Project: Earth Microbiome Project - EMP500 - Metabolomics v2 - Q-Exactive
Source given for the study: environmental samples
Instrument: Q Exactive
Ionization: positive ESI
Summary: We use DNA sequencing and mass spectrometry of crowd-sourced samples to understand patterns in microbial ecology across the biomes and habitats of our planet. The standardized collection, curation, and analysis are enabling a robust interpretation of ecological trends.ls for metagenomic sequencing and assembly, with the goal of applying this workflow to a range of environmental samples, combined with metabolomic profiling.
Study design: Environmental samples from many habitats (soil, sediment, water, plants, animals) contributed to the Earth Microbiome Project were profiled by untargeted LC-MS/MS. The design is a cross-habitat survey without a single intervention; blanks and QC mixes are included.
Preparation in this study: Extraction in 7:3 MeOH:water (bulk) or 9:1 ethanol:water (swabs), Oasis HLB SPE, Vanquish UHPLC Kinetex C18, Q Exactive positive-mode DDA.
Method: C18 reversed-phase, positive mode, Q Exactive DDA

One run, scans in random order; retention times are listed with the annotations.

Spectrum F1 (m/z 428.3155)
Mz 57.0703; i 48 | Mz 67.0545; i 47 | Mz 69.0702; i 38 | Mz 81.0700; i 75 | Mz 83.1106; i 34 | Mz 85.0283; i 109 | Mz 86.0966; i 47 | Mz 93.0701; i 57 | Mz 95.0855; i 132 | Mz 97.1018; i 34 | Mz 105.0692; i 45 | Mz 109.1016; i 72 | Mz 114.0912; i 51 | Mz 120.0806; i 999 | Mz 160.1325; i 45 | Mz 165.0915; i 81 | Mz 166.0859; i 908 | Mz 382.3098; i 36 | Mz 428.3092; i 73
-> FA 18:2 amide of phenylalanine, C27H41NO3, [M+H]+ (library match). Retention time: 7.9 min.
Peak assignments: m/z 382.3098 C26H40NO+ loss of CH2O2; m/z 166.0859 C9H12NO2+; m/z 120.0806 C8H10N+; m/z 109.1016 C8H13+; m/z 105.0692 C8H9+; m/z 97.1018 C7H13+; m/z 95.0855 C7H11+; m/z 93.0701 C7H9+; m/z 85.0283 C4H5O2+; m/z 81.0700 C6H9+; m/z 69.0702 C5H9+; m/z 67.0545 C5H7+; m/z 57.0703 C4H9+

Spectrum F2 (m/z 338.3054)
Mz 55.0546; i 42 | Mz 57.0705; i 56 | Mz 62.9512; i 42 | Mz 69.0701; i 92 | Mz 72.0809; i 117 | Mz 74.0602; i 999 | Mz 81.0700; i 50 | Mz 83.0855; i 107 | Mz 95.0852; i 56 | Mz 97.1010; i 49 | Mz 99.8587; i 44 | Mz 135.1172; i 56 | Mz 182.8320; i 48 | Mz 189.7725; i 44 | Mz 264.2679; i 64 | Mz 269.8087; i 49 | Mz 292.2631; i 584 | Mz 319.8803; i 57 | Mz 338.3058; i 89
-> The ion is C21H40NO2+. Confidence 0.98. Retention time: 8.0 min.
Possible structures for C21H39NO2 [M+H]+ (probability): N-(2-oxopropyl)octadec-9-enamide, CCCCCCCCC=CCCCCCCCC(=O)NCC(C)=O, p=15%; N-(3-oxopropyl)octadec-9-enamide, CCCCCCCCC=CCCCCCCCC(=O)NCCC=O, p=6%; N-[(1R,2R)-2-hydroxycyclopropyl]octadec-9-enamide, CCCCCCCCC=CCCCCCCCC(=O)NC1CC1O, p=6%; not listed, p=73%
Peak assignments: m/z 338.3058 precursor; m/z 292.2631 C19H34NO+ loss of C2H6O; m/z 264.2679 C18H34N+ loss of C3H6O2; m/z 135.1172 C10H15+; m/z 97.1010 C7H13+; m/z 95.0852 C7H11+; m/z 83.0855 C6H11+; m/z 81.0700 C6H9+; m/z 74.0602 C3H8NO+; m/z 72.0809 C4H10N+; m/z 69.0701 C5H9+; m/z 57.0705 C4H9+; m/z 55.0546 C4H7+

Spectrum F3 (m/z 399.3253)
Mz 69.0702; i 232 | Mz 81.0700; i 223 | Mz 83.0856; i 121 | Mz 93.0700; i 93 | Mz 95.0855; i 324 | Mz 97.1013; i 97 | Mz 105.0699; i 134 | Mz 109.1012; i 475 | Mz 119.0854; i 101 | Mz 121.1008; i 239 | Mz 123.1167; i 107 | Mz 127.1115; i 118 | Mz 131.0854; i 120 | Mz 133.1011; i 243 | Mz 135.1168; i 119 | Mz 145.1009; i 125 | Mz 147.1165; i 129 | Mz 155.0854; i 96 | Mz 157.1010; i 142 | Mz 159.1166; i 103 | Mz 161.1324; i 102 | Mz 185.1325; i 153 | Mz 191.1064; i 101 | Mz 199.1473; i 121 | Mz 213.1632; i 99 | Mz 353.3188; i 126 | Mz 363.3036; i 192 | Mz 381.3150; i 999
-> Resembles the [M+H-H2O]+ spectrum of cholestan-6-oxo-3,5-diol (LMST01010126) (CC(C)CCCC(C)C1CCC2C3CC(=O)C4(O)CC(O)CCC4(C)C3CCC12C, m/z 401.3414); the precursor differs by -H2. Ion formula C27H43O2+. The formula is firmer than the structure. Retention time: 7.9 min.
Peak assignments: m/z 381.3150 C27H41O+ loss of H2O; m/z 363.3036 C27H39+ loss of 2 H2O; m/z 213.1632 C16H21+; m/z 199.1473 C15H19+; m/z 185.1325 C14H17+; m/z 161.1324 C12H17+; m/z 159.1166 C12H15+; m/z 157.1010 C12H13+; m/z 155.0854 C12H11+; m/z 147.1165 C11H15+; m/z 145.1009 C11H13+; m/z 135.1168 C10H15+; m/z 133.1011 C10H13+; m/z 131.0854 C10H11+; m/z 123.1167 C9H15+; m/z 119.0854 C9H11+; m/z 109.1012 C8H13+; m/z 105.0699 C8H9+; m/z 97.1013 C7H13+; m/z 95.0855 C7H11+; m/z 93.0700 C7H9+; m/z 83.0856 C6H11+; m/z 81.0700 C6H9+; m/z 69.0702 C5H9+

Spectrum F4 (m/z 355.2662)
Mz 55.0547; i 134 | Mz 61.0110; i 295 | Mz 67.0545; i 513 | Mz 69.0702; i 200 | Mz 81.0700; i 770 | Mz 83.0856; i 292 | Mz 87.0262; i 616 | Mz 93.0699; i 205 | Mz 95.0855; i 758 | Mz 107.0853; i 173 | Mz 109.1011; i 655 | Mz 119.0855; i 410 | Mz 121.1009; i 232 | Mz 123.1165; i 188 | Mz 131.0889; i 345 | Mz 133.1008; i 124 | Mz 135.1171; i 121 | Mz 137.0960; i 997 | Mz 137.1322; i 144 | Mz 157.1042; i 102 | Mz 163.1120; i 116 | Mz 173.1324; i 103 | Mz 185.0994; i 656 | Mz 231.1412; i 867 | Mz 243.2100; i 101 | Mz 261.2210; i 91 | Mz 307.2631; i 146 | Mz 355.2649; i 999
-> Tentative composition C21H39O2S+. This ion alone may not settle the call. Confidence 0.78. Retention time: 8.1 min.
Peak assignments: m/z 355.2649 precursor; m/z 307.2631 C20H35O2+ loss of CH4S; m/z 261.2210 C18H29O+ loss of C3H10OS; m/z 243.2100 C18H27+; m/z 231.1412 C12H23O2S+; m/z 185.0994 C10H17OS+; m/z 173.1324 C13H17+; m/z 163.1120 C11H15O+; m/z 157.1042 C9H17S+; m/z 137.1322 C10H17+; m/z 137.0960 C9H13O+; m/z 135.1171 C10H15+; m/z 133.1008 C10H13+; m/z 131.0889 C7H15S+; m/z 123.1165 C9H15+; m/z 119.0855 C9H11+; m/z 109.1011 C8H13+; m/z 107.0853 C8H11+; m/z 95.0855 C7H11+; m/z 93.0699 C7H9+; m/z 87.0262 C4H7S+; m/z 83.0856 C6H11+; m/z 81.0700 C6H9+; m/z 69.0702 C5H9+; m/z 67.0545 C5H7+; m/z 61.0110 C2H5S+; m/z 55.0547 C4H7+

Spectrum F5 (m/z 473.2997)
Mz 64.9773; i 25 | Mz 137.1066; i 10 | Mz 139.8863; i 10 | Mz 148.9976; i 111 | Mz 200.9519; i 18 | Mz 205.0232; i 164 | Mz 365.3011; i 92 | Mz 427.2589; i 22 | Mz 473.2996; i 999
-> C23H47NaO6P+; most likely C23H47O6P as [M+Na]+. No structure assigned. Confidence 0.96. Retention time: 8.8 min.
Peak assignments: m/z 473.2996 precursor; m/z 427.2589 C21H41NaO5P+ loss of C2H6O; m/z 205.0232 C5H11NaO5P+; m/z 148.9976 C2H7NaO4P+

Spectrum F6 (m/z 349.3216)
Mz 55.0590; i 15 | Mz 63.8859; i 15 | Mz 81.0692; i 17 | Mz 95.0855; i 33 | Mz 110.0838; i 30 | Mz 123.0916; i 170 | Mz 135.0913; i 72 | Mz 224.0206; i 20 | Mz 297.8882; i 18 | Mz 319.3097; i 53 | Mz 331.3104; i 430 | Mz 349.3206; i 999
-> Tentative composition C22H41N2O+. Confidence 0.59. Retention time: 8.7 min.
Possible structures for C22H40N2O [M+H]+ (probability): CCCCCC=CCC=CCCCCCCCC1=NCCN1CCO, p=11%; not listed, p=89%
Peak assignments: m/z 349.3206 precursor; m/z 331.3104 C22H39N2+ loss of H2O; m/z 319.3097 C21H39N2+ loss of CH2O; m/z 135.0913 C8H11N2+; m/z 123.0916 C7H11N2+; m/z 95.0855 C7H11+; m/z 81.0692 C6H9+

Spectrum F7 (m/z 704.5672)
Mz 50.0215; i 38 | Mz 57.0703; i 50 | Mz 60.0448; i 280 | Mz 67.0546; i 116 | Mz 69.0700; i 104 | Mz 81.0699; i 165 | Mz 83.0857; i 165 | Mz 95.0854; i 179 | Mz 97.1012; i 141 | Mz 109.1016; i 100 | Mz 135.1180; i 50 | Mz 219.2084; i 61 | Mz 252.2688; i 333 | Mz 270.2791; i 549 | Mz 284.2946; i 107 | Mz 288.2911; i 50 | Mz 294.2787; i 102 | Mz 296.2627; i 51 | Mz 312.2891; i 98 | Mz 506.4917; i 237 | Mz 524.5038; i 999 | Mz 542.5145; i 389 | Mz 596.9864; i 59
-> C39H78NO9+; most likely C39H77NO9 as [M+H]+. No structure assigned. Confidence 0.95. Retention time: 9.2 min.
Peak assignments: m/z 542.5145 C33H68NO4+; m/z 524.5038 C33H66NO3+; m/z 506.4917 C33H64NO2+; m/z 312.2891 C19H38NO2+; m/z 294.2787 C19H36NO+; m/z 284.2946 C18H38NO+; m/z 270.2791 C17H36NO+; m/z 252.2688 C17H34N+; m/z 109.1016 C8H13+; m/z 97.1012 C7H13+; m/z 95.0854 C7H11+; m/z 83.0857 C6H11+; m/z 81.0699 C6H9+; m/z 69.0700 C5H9+; m/z 67.0546 C5H7+; m/z 60.0448 C2H6NO+; m/z 57.0703 C4H9+

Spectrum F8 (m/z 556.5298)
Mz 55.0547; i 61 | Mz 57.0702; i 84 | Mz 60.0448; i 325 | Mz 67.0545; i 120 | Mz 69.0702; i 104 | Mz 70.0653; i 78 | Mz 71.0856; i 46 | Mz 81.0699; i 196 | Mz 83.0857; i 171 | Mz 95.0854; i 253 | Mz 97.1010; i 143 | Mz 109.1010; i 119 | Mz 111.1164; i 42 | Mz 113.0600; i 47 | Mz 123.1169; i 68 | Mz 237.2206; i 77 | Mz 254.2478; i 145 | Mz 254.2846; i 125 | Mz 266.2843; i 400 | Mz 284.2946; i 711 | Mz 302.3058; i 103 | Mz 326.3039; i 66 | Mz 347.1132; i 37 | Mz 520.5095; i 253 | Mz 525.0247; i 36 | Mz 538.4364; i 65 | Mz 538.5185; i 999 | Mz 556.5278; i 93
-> C34H70NO4+; most likely C34H69NO4 as [M+H]+. No structure assigned. Confidence 0.96. Retention time: 9.5 min.
Peak assignments: m/z 556.5278 precursor; m/z 538.5185 C34H68NO3+ loss of H2O; m/z 520.5095 C34H66NO2+ loss of 2 H2O; m/z 302.3058 C18H40NO2+; m/z 284.2946 C18H38NO+; m/z 266.2843 C18H36N+; m/z 254.2846 C17H36N+; m/z 254.2478 C16H32NO+; m/z 237.2206 C16H29O+; m/z 123.1169 C9H15+; m/z 113.0600 C6H9O2+; m/z 111.1164 C8H15+; m/z 109.1010 C8H13+; m/z 97.1010 C7H13+; m/z 95.0854 C7H11+; m/z 83.0857 C6H11+; m/z 81.0699 C6H9+; m/z 71.0856 C5H11+; m/z 70.0653 C4H8N+; m/z 69.0702 C5H9+; m/z 67.0545 C5H7+; m/z 60.0448 C2H6NO+; m/z 57.0702 C4H9+; m/z 55.0547 C4H7+

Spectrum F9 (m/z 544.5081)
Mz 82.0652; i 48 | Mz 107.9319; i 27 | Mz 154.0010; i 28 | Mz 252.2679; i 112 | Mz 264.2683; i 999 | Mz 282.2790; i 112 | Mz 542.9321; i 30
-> Lipid: Cer 18:1;O2/18:2 (C36H67NO3, [M+H-H2O]+). Double-bond positions are not determined. Retention time: 10.2 min.
Peak assignments: m/z 282.2790 C18H36NO+; m/z 264.2683 C18H34N+; m/z 252.2679 C17H34N+; m/z 82.0652 C5H8N+

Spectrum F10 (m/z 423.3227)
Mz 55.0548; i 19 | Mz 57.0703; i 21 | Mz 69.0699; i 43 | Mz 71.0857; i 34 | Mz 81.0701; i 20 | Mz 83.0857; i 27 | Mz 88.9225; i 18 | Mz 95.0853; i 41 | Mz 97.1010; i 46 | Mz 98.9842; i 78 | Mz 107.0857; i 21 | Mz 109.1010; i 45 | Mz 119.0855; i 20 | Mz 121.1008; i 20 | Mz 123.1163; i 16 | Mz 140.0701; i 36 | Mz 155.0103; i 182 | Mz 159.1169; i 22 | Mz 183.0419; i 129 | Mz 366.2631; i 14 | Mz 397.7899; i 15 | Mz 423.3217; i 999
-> The ion is C27H44NaO2+. This ion alone may not settle the call. Confidence 0.92. Retention time: 8.4 min.
Peak assignments: m/z 423.3217 precursor; m/z 183.0419 C10H8NaO2+; m/z 159.1169 C12H15+; m/z 123.1163 C9H15+; m/z 119.0855 C9H11+; m/z 109.1010 C8H13+; m/z 107.0857 C8H11+; m/z 97.1010 C7H13+; m/z 95.0853 C7H11+; m/z 83.0857 C6H11+; m/z 81.0701 C6H9+; m/z 71.0857 C5H11+; m/z 69.0699 C5H9+; m/z 57.0703 C4H9+; m/z 55.0548 C4H7+

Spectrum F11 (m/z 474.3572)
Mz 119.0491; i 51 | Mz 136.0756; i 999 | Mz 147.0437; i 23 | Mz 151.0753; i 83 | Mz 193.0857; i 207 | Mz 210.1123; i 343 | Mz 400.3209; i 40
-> Level 3: related to FA 18:1 amide of tyrosine, with +C2H4 (+28.0313 Da). Likely C29H47NO4, observed as [M+H]+. Suggests C2H4 more (chain two carbons longer, or two methyls). The formula is firmer than the structure. Retention time: 8.4 min.
Peak assignments: m/z 210.1123 C11H16NO3+; m/z 193.0857 C11H13O3+; m/z 151.0753 C9H11O2+; m/z 147.0437 C9H7O2+; m/z 136.0756 C8H10NO+; m/z 119.0491 C8H7O+

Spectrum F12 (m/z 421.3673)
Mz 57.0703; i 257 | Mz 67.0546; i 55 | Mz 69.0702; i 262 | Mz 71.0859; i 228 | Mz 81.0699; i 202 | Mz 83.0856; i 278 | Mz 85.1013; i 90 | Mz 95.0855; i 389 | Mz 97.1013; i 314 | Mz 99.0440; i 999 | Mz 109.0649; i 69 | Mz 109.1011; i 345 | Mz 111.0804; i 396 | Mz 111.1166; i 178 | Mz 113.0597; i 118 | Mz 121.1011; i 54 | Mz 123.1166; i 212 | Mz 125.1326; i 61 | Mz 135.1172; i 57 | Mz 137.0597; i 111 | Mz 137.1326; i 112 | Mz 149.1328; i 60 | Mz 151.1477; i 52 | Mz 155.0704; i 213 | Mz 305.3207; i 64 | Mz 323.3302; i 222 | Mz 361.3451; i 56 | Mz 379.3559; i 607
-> The ion is C27H49O3+. Confidence 0.91. Retention time: 9.1 min.
Peak assignments: m/z 379.3559 C25H47O2+ loss of C2H2O; m/z 323.3302 C22H43O+ loss of C5H6O2; m/z 305.3207 C22H41+; m/z 155.0704 C8H11O3+; m/z 151.1477 C11H19+; m/z 149.1328 C11H17+; m/z 137.1326 C10H17+; m/z 137.0597 C8H9O2+; m/z 135.1172 C10H15+; m/z 125.1326 C9H17+; m/z 123.1166 C9H15+; m/z 113.0597 C6H9O2+; m/z 111.1166 C8H15+; m/z 111.0804 C7H11O+; m/z 109.1011 C8H13+; m/z 109.0649 C7H9O+; m/z 99.0440 C5H7O2+; m/z 97.1013 C7H13+; m/z 95.0855 C7H11+; m/z 85.1013 C6H13+; m/z 83.0856 C6H11+; m/z 81.0699 C6H9+; m/z 71.0859 C5H11+; m/z 69.0702 C5H9+; m/z 67.0546 C5H7+; m/z 57.0703 C4H9+

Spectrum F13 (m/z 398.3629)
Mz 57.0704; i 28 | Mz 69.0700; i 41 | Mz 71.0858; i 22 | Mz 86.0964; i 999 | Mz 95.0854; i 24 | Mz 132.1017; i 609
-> C24H47NO3, [M+H]+, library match (level 2). SMILES CCCCCCCCCCCCCCCCCC(=O)NC(CC(C)C)C(=O)O Chain, branch and double-bond positions are not determined. Retention time: 8.8 min.
Peak assignments: m/z 132.1017 C6H14NO2+; m/z 95.0854 C7H11+; m/z 86.0964 C5H12N+; m/z 71.0858 C5H11+

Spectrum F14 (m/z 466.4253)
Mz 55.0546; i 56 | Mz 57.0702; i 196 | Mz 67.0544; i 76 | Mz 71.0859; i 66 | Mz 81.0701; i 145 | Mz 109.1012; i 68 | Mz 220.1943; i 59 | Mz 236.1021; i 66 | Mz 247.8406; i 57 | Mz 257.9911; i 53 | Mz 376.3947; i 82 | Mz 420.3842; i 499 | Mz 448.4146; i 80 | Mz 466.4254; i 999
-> The ion is C29H56NO3+. Confidence 0.97. Retention time: 9.5 min.
Peak assignments: m/z 466.4254 precursor; m/z 448.4146 C29H54NO2+ loss of H2O; m/z 420.3842 C27H50NO2+ loss of C2H6O; m/z 109.1012 C8H13+; m/z 81.0701 C6H9+; m/z 71.0859 C5H11+; m/z 67.0544 C5H7+; m/z 57.0702 C4H9+; m/z 55.0546 C4H7+

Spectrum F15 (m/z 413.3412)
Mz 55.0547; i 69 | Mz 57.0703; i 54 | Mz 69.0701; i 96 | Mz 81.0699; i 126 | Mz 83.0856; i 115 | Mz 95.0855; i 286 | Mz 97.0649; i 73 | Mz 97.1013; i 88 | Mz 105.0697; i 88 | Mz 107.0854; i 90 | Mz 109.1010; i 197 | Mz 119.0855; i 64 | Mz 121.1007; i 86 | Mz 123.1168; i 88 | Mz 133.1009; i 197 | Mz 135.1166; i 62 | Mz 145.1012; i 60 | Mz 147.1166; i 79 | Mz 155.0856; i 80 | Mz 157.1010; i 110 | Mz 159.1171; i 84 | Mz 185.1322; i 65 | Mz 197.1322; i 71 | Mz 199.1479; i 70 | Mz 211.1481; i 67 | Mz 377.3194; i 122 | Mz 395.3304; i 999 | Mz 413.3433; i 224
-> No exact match. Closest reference: cholestan-6-oxo-3,5-diol (LMST01010126), CC(C)CCCC(C)C1CCC2C3CC(=O)C4(O)CC(O)CCC4(C)C3CCC12C ([M+H-H2O]+ 401.3414), shifted by +12.0000 (+C). Ion formula C28H45O2+. The scaffold is a hypothesis. Retention time: 8.2 min.
Peak assignments: m/z 413.3433 precursor; m/z 395.3304 C28H43O+ loss of H2O; m/z 377.3194 C28H41+ loss of 2 H2O; m/z 211.1481 C16H19+; m/z 199.1479 C15H19+; m/z 197.1322 C15H17+; m/z 185.1322 C14H17+; m/z 159.1171 C12H15+; m/z 157.1010 C12H13+; m/z 155.0856 C12H11+; m/z 147.1166 C11H15+; m/z 145.1012 C11H13+; m/z 135.1166 C10H15+; m/z 133.1009 C10H13+; m/z 123.1168 C9H15+; m/z 119.0855 C9H11+; m/z 109.1010 C8H13+; m/z 107.0854 C8H11+; m/z 105.0697 C8H9+; m/z 97.1013 C7H13+; m/z 95.0855 C7H11+; m/z 83.0856 C6H11+; m/z 81.0699 C6H9+; m/z 69.0701 C5H9+; m/z 57.0703 C4H9+; m/z 55.0547 C4H7+

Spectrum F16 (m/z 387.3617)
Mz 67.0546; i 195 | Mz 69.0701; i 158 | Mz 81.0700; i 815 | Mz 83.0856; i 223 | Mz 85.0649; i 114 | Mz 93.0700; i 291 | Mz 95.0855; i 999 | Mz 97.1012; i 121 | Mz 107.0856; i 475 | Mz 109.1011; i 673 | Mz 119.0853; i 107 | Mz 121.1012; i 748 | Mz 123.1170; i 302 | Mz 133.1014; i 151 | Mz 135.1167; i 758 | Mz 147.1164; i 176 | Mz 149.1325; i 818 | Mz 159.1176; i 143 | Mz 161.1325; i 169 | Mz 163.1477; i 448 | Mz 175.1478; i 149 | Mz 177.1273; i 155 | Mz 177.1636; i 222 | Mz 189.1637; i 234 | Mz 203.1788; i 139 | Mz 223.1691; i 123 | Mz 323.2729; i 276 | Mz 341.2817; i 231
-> The ion is C27H47O+. Confidence 1.00. Retention time: 8.4 min.
Possible structures for C27H46O [M+H]+ (probability): CC(CO)CC=CC(C)C1CCC2C3CCC4CCCCC4(C)C3CCC12C, p=11%; Cholestan-3-One, CC(C)CCCC(C)C1CCC2C3CCC4CC(=O)CCC4(C)C3CCC12C, p=8%; CCCC(=O)CCC(C)C1CCC2C3CCC4CCCCC4(C)C3CCC12C, p=4%; not listed, p=77%
Peak assignments: m/z 203.1788 C15H23+; m/z 189.1637 C14H21+; m/z 177.1636 C13H21+; m/z 177.1273 C12H17O+; m/z 175.1478 C13H19+; m/z 163.1477 C12H19+; m/z 161.1325 C12H17+; m/z 159.1176 C12H15+; m/z 149.1325 C11H17+; m/z 147.1164 C11H15+; m/z 135.1167 C10H15+; m/z 133.1014 C10H13+; m/z 123.1170 C9H15+; m/z 119.0853 C9H11+; m/z 109.1011 C8H13+; m/z 107.0856 C8H11+; m/z 97.1012 C7H13+; m/z 95.0855 C7H11+; m/z 93.0700 C7H9+; m/z 85.0649 C5H9O+; m/z 83.0856 C6H11+; m/z 81.0700 C6H9+; m/z 69.0701 C5H9+; m/z 67.0546 C5H7+

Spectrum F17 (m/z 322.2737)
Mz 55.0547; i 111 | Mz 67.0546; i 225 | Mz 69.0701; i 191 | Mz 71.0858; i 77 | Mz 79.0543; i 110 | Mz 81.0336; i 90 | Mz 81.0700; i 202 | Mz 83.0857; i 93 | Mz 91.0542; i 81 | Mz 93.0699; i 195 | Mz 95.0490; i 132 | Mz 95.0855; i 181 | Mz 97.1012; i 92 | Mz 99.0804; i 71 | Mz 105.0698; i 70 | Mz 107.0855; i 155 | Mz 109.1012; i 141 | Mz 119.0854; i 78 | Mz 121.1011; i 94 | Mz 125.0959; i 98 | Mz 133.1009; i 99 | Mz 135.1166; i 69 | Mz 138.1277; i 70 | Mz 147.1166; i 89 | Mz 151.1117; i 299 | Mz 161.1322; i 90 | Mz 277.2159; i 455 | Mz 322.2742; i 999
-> The ion is C20H36NO2+. Confidence 1.00. Retention time: 7.9 min.
Peak assignments: m/z 322.2742 precursor; m/z 277.2159 C18H29O2+ loss of C2H7N; m/z 161.1322 C12H17+; m/z 151.1117 C10H15O+; m/z 147.1166 C11H15+; m/z 138.1277 C9H16N+; m/z 135.1166 C10H15+; m/z 133.1009 C10H13+; m/z 125.0959 C8H13O+; m/z 119.0854 C9H11+; m/z 109.1012 C8H13+; m/z 107.0855 C8H11+; m/z 105.0698 C8H9+; m/z 99.0804 C6H11O+; m/z 97.1012 C7H13+; m/z 95.0855 C7H11+; m/z 95.0490 C6H7O+; m/z 93.0699 C7H9+; m/z 91.0542 C7H7+; m/z 83.0857 C6H11+; m/z 81.0700 C6H9+; m/z 81.0336 C5H5O+; m/z 79.0543 C6H7+; m/z 71.0858 C5H11+; m/z 69.0701 C5H9+; m/z 67.0546 C5H7+; m/z 55.0547 C4H7+

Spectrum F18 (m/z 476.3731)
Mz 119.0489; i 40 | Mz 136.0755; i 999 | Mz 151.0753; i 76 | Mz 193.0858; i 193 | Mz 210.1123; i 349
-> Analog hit: a known compound | CCCCCCCCCCCCCCCCCC(=O)NC(Cc1ccc(O)cc1)C(=O)O | [M+H]+ | delta +28.0313 | +C2H4. That gives C29H49NO4 ([M+H]+). Likely change: C2H4 more (chain two carbons longer, or two methyls). Retention time: 8.8 min.
Peak assignments: m/z 210.1123 C11H16NO3+; m/z 193.0858 C11H13O3+; m/z 151.0753 C9H11O2+; m/z 136.0755 C8H10NO+; m/z 119.0489 C8H7O+

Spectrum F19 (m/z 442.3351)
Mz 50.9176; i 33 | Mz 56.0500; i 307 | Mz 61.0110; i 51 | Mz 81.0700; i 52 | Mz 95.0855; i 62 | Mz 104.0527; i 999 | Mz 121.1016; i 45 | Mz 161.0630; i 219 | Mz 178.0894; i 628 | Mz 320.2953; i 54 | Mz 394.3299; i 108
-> C25H48NO3S+; most likely C25H47NO3S as [M+H]+. No structure assigned. Confidence 0.97. Retention time: 8.9 min.
Peak assignments: m/z 320.2953 C21H38NO+; m/z 178.0894 C7H16NO2S+; m/z 161.0630 C7H13O2S+; m/z 104.0527 C4H10NS+; m/z 95.0855 C7H11+; m/z 81.0700 C6H9+; m/z 61.0110 C2H5S+; m/z 56.0500 C3H6N+

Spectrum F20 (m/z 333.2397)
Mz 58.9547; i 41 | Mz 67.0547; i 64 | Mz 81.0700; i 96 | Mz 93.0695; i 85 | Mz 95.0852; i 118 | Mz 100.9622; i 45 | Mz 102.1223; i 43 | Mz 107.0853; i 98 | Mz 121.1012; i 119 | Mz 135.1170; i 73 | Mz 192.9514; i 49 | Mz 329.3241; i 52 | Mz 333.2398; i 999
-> The ion is C19H34NaO3+. This ion alone may not settle the call. Confidence 0.98. Retention time: 8.0 min.
Peak assignments: m/z 333.2398 precursor; m/z 135.1170 C10H15+; m/z 107.0853 C8H11+; m/z 95.0852 C7H11+; m/z 93.0695 C7H9+; m/z 81.0700 C6H9+; m/z 67.0547 C5H7+
